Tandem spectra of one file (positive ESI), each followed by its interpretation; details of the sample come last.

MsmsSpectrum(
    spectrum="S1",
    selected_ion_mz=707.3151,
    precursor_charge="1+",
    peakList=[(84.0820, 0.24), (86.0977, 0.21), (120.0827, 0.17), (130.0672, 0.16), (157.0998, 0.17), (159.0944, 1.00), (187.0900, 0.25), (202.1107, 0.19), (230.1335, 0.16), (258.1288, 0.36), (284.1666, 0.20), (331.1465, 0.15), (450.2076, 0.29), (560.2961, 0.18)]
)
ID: No confident match or formula. Observed at 292 s.

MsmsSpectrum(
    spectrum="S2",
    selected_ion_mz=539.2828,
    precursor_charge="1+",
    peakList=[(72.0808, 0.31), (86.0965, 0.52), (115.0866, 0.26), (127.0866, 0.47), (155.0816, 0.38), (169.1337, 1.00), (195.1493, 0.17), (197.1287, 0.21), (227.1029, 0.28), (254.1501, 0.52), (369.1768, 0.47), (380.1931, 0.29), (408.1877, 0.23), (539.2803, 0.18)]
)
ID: Ion C24H39N6O8+, likely [M+H]+ of C24H38N6O8; structure open. Class: Carboxylic acids and derivatives. (p = 0.99). Observed at 293 s.
Peaks:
72.0808 C4H10N+
86.0965 C5H12N+
115.0866 C5H11N2O+
127.0866 C6H11N2O+
155.0816 C7H11N2O2+
169.1337 C9H17N2O+
195.1493 C11H19N2O+
197.1287 C10H17N2O2+
227.1029 C10H15N2O4+
254.1501 C12H20N3O3+
369.1768 C16H25N4O6+
380.1931 C17H26N5O5+
408.1877 C18H26N5O6+
539.2803 precursor

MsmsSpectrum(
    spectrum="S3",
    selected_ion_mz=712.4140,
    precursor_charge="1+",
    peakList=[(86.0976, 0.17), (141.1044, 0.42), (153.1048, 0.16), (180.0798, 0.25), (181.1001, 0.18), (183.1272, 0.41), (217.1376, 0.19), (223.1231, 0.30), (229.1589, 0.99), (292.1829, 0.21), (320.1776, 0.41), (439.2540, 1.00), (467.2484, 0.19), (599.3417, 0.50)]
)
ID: No confident match or formula. Observed at 294 s.

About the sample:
Source: Burkholderia
Instrument: Orbitrap ID-X
Study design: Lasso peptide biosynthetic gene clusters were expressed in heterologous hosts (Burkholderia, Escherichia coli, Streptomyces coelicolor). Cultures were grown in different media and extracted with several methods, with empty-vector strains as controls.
This injection: medium: 2S4G; method: Orbitrap ID-X LC-MS/MS; extract: butanol
Project: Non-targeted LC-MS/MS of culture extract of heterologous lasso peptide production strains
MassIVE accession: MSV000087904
